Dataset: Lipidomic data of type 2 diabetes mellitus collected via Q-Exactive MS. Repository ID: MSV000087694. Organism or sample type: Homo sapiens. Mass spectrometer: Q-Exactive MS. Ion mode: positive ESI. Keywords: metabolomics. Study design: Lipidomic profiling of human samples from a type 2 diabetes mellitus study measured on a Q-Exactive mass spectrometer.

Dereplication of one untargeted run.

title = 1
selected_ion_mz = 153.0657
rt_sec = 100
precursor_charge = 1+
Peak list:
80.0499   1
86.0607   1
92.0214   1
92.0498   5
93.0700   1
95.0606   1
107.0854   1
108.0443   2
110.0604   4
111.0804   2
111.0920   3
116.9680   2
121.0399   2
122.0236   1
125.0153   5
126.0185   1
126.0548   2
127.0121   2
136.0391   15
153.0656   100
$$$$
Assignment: Likely formula C7H8N2O2 ([M+H]+, ion C7H9N2O2+).
Structure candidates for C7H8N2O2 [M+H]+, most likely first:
  0.23 N1-Methyl-4-pyridone-3-carboxamide, Cn1ccc(=O)c(C(N)=O)c1
  0.77 something else
Annotated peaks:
  80.0499 C5H6N+ (C2H3NO2 lost)
  86.0607 C4H8NO+ (C3HNO lost)
  92.0498 C6H6N+ (CH3NO2 lost)
  95.0606 C5H7N2+ (C2H2O2 lost)
  108.0443 C6H6NO+ (CH3NO lost)
  110.0604 C6H8NO+ (HNCO lost)
  121.0399 C6H5N2O+ (CH4O lost)
  126.0548 C6H8NO2+ (HCN lost)
  136.0391 C7H6NO2+ (NH3 lost)
  153.0656 C7H9N2O2+ precursor

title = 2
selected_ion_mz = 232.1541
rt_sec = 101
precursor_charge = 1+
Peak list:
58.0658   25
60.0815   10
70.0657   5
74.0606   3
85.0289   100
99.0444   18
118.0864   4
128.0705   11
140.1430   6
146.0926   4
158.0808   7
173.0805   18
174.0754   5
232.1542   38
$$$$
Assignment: CAR 4:0, C11H21NO4, [M+H]+; acylcarnitine by its class-specific fragments. Branching and the place of the chain on the backbone are not determined.
Annotated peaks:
  58.0658 C3H8N+ (C8H14O4 lost)
  60.0815 C3H10N+ (C8H12O4 lost)
  70.0657 C4H8N+ (C7H14O4 lost)
  85.0289 C4H5O2+ (C7H17NO2 lost)
  99.0444 C5H7O2+ (C6H15NO2 lost)
  128.0705 C6H10NO2+ (C5H12O2 lost)
  140.1430 C9H18N+ (C2H4O4 lost)
  158.0808 C7H12NO3+ (C4H10O lost)
  173.0805 C8H13O4+ (C3H9N lost)
  232.1542 C11H22NO4+ precursor

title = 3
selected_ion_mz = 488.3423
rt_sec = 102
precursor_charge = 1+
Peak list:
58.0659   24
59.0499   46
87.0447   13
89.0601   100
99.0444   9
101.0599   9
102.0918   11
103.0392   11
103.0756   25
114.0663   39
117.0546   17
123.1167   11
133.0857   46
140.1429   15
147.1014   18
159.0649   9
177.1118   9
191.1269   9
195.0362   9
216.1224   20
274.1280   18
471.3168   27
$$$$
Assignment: Composition C22H50NO10+; not identified further.
Annotated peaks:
  59.0499 C3H7O+
  87.0447 C4H7O2+
  89.0601 C4H9O2+
  99.0444 C5H7O2+
  101.0599 C5H9O2+
  103.0392 C4H7O3+
  103.0756 C5H11O2+
  117.0546 C5H9O3+
  123.1167 C9H15+
  133.0857 C6H13O3+
  147.1014 C7H15O3+
  159.0649 C7H11O4+
  177.1118 C8H17O4+
  471.3168 C22H47O10+ (NH3 lost)

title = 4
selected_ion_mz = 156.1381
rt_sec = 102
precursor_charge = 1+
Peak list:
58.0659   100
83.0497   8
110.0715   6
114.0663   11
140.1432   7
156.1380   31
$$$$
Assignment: Composition C9H18NO+; not identified further. Likely class: Piperidines. May be an in-source fragment.
Annotated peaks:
  58.0659 C3H8N+ (C6H10O lost)
  83.0497 C5H7O+ (C4H11N lost)
  156.1380 C9H18NO+ precursor

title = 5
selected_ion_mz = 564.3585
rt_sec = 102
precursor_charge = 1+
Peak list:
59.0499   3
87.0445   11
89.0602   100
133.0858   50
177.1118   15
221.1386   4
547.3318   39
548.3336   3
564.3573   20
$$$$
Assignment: Level 2: dodecaethylene glycol | C24H50O13 | [M+NH4]+ | OCCOCCOCCOCCOCCOCCOCCOCCOCCOCCOCCOCCO. Class: Organic oxygen compounds / Organooxygen compounds.
Annotated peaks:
  87.0445 C4H7O2+
  89.0602 C4H9O2+ (*CCOCCO)
  133.0858 C6H13O3+ (*CCOCCOCCO)
  177.1118 C8H17O4+ (*CCOCCOCCOCCO)
  221.1386 C10H21O5+ (*CCOCCOCCOCCOCCO)
  547.3318 C24H51O13+ (NH3 lost)
  564.3573 C24H54NO13+ precursor

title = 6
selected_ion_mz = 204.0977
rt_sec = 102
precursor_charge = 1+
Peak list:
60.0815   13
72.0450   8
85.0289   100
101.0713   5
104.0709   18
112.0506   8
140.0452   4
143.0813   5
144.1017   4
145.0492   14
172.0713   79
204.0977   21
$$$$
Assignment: Composition C7H14N3O4+; not identified further. Likely class: Carboxylic acids and derivatives.
Annotated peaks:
  60.0815 C3H10N+ (C4H4N2O4 lost)
  72.0450 C3H6NO+ (C4H8N2O3 lost)
  85.0289 C4H5O2+ (C3H9N3O2 lost)
  101.0713 C4H9N2O+ (C3H5NO3 lost)
  104.0709 C4H10NO2+ (C3H4N2O2 lost)
  112.0506 C4H6N3O+ (C3H8O3 lost)
  140.0452 C5H6N3O2+ (C2H8O2 lost)
  143.0813 C6H11N2O2+ (CH3NO2 lost)
  145.0492 C6H9O4+ (CH5N3 lost)
  172.0713 C6H10N3O3+ (CH4O lost)
  204.0977 C7H14N3O4+ precursor

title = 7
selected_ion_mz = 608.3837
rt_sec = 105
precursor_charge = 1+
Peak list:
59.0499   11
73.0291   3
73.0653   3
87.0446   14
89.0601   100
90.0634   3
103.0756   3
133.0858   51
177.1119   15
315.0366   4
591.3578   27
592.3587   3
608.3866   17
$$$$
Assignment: C26H54O14, [M+NH4]+: HO-PEG13-OH or an isomer (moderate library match). OCCOCCOCCOCCOCCOCCOCCOCCOCCOCCOCCOCCOCCO.
Annotated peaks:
  73.0653 C4H9O+
  87.0446 C4H7O2+
  89.0601 C4H9O2+
  133.0858 C6H13O3+
  177.1119 C8H17O4+
  608.3866 C26H58NO14+ precursor

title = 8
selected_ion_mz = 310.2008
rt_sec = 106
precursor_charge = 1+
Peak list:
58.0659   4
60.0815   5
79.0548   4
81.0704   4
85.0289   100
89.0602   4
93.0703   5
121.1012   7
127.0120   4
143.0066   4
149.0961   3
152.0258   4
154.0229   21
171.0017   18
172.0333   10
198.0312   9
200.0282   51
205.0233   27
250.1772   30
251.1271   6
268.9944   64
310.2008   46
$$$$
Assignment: Fragments are those of a acylcarnitine. Mass fits CAR 10:3, C17H27NO4, as [M+H]+.
Annotated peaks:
  60.0815 C3H10N+
  79.0548 C6H7+
  81.0704 C6H9+
  85.0289 C4H5O2+
  93.0703 C7H9+
  121.1012 C9H13+ (C8H15NO4 lost)
  310.2008 C17H28NO4+ precursor
